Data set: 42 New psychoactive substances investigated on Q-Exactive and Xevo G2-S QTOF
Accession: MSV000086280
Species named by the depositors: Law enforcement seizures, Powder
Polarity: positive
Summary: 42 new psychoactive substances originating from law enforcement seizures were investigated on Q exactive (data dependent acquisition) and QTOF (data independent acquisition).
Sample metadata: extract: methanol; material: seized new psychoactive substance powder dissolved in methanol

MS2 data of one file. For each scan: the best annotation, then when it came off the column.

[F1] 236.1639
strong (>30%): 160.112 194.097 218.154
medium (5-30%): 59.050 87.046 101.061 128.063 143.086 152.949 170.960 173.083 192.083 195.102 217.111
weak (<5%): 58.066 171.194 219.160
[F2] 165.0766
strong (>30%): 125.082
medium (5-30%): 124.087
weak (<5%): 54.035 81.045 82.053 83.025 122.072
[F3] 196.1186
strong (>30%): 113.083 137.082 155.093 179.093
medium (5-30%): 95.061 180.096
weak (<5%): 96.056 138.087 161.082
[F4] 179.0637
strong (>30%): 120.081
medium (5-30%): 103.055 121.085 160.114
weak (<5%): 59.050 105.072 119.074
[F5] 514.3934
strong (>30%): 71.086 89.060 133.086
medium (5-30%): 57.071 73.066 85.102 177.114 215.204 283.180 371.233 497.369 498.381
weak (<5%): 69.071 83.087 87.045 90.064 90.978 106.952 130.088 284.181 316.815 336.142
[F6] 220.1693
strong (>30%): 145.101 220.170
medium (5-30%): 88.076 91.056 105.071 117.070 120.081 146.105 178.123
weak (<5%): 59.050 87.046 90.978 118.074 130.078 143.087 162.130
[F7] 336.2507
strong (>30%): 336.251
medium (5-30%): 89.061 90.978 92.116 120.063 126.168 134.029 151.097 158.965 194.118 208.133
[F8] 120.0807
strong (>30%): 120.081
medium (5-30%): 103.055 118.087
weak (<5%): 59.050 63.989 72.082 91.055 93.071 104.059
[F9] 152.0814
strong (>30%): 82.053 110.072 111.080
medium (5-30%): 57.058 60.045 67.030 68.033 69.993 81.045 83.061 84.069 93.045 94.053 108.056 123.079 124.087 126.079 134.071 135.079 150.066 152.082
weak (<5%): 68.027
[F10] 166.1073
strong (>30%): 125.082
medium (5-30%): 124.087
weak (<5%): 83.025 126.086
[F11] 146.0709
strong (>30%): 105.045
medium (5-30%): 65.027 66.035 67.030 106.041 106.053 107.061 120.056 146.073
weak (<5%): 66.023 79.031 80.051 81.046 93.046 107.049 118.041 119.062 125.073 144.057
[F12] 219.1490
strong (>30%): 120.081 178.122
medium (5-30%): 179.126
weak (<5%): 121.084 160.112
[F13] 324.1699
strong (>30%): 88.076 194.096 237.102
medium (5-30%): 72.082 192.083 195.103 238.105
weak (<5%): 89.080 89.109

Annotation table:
F1 (236.1639): Composition C14H22NO2+; not identified further. Retention time: 2.5 min.
Fragment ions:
- 59.050 = C3H7O+ (loss of C11H15NO)
- 87.046 = C4H7O2+ (loss of C10H15N)
- 101.061 = C5H9O2+ (loss of C9H13N)
- 143.086 = C11H11+ (loss of C3H11NO2)
- 160.112 = C11H14N+ (loss of C3H8O2)
- 218.154 = C14H20NO+ (loss of H2O)
F2 (165.0766): Ion formula probably C7H9N4O+. Possibly formed in the source. Confidence 0.68. Retention time: 12.3 min.
Fragment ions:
- 83.025 = C3H3N2O+ (loss of C4H6N2)
F3 (196.1186): Composition C8H14N5O+; not identified further. Confidence 0.98. Retention time: 12.2 min.
Fragment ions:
- 95.061 = C5H7N2+ (loss of C3H7N3O)
- 96.056 = C4H6N3+ (loss of C4H8N2O)
- 113.083 = C4H9N4+ (loss of C4H5NO)
- 137.082 = C6H9N4+ (loss of C2H5NO)
- 155.093 = C6H11N4O+ (loss of C2H3N)
- 179.093 = C8H11N4O+ (loss of NH3)
F4 (179.0637): Likely formula C9H10N2S ([M+H]+, ion C9H11N2S+). Retention time: 2.4 min.
Fragment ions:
- 103.055 = C8H7+ (loss of CH4N2S)
- 105.072 = C8H9+ (loss of CH2N2S)
- 120.081 = C8H10N+ (loss of CHNS)
F5 (514.3934): Likely formula C25H52O9 ([M+NH4]+, ion C25H56NO9+). Class: Organooxygen compounds. Retention time: 11.8 min.
Ranked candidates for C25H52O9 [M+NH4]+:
- 0.46 CCCCCCCCCOCCOCCOCCOCCOCCOCCOCCOCCO
- 0.03 CC(C)CCCCCCOCCOCCOCCOCCOCCOCCOCCOCCO (in silico)
- 0.51 not listed
Fragment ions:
- 57.071 = C4H9+
- 69.071 = C5H9+
- 71.086 = C5H11+
- 73.066 = C4H9O+
- 85.102 = C6H13+
- 87.045 = C4H7O2+
- 89.060 = C4H9O2+
- 133.086 = C6H13O3+
- 177.114 = C8H17O4+
- 497.369 = C25H53O9+ (loss of NH3)
F6 (220.1693): Likely formula C14H21NO ([M+H]+, ion C14H22NO+). Confidence 0.97. Retention time: 5.5 min.
Fragment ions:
- 59.050 = C3H7O+ (loss of C11H15N)
- 88.076 = C4H10NO+ (loss of C10H12)
- 91.056 = C7H7+ (loss of C7H15NO)
- 105.071 = C8H9+ (loss of C6H13NO)
- 117.070 = C9H9+ (loss of C5H13NO)
- 120.081 = C8H10N+ (loss of C6H12O)
- 143.087 = C11H11+ (loss of C3H11NO)
- 145.101 = C11H13+ (loss of C3H9NO)
- 162.130 = C11H16N+ (loss of C3H6O)
- 178.123 = C11H16NO+ (loss of C3H6)
- 220.170 = precursor
F7 (336.2507): Composition C18H35NNaO3+; not identified further. This ion alone may not settle the call. Confidence 0.93. Retention time: 11.4 min.
Fragment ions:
- 194.118 = C9H17NNaO2+ (loss of C9H18O)
- 208.133 = C10H19NNaO2+ (loss of C8H16O)
- 336.251 = precursor
F8 (120.0807): Composition C8H10N+; not identified further. Confidence 1.00. Retention time: 2.5 min.
Fragment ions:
- 91.055 = C7H7+ (loss of CH3N)
- 93.071 = C7H9+ (loss of HCN)
- 103.055 = C8H7+ (loss of NH3)
- 120.081 = precursor
F9 (152.0814): Composition C7H10N3O+; not identified further. Confidence 0.99. Retention time: 12.4 min.
Fragment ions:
- 60.045 = C2H6NO+ (loss of C5H4N2)
- 67.030 = C3H3N2+ (loss of C4H7NO)
- 81.045 = C4H5N2+ (loss of C3H5NO)
- 83.061 = C4H7N2+ (loss of C3H3NO)
- 93.045 = C5H5N2+ (loss of C2H5NO)
- 108.056 = C5H6N3+ (loss of C2H4O)
- 110.072 = C5H8N3+ (loss of C2H2O)
- 124.087 = C6H10N3+ (loss of CO)
- 134.071 = C7H8N3+ (loss of H2O)
- 152.082 = precursor
F10 (166.1073): Composition C7H12N5+; not identified further. Retention time: 12.2 min.
Fragment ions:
- 124.087 = C6H10N3+ (loss of CH2N2)
- 125.082 = C5H9N4+ (loss of C2H3N)
F11 (146.0709): Composition C8H8N3+; not identified further. Confidence 0.95. Retention time: 12.5 min.
Fragment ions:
- 66.035 = C4H4N+ (loss of C4H4N2)
- 67.030 = C3H3N2+ (loss of C5H5N)
- 105.045 = C6H5N2+ (loss of C2H3N)
- 106.041 = C5H4N3+ (loss of C3H4)
- 107.061 = C6H7N2+ (loss of C2HN)
- 120.056 = C6H6N3+ (loss of C2H2)
- 146.073 = precursor
F12 (219.1490): Composition C13H19N2O+; not identified further. Confidence 0.95. Retention time: 2.4 min.
Fragment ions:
- 120.081 = C8H10N+ (loss of C5H9NO)
- 178.122 = C11H16NO+ (loss of C2H3N)
F13 (324.1699): Likely formula C19H21N3O2 ([M+H]+, ion C19H22N3O2+). Retention time: 7.6 min.
Fragment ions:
- 72.082 = C4H10N+
- 88.076 = C4H10NO+
- 194.096 = C14H12N+ (loss of C5H10N2O2)
- 237.102 = C15H13N2O+ (loss of C4H9NO)
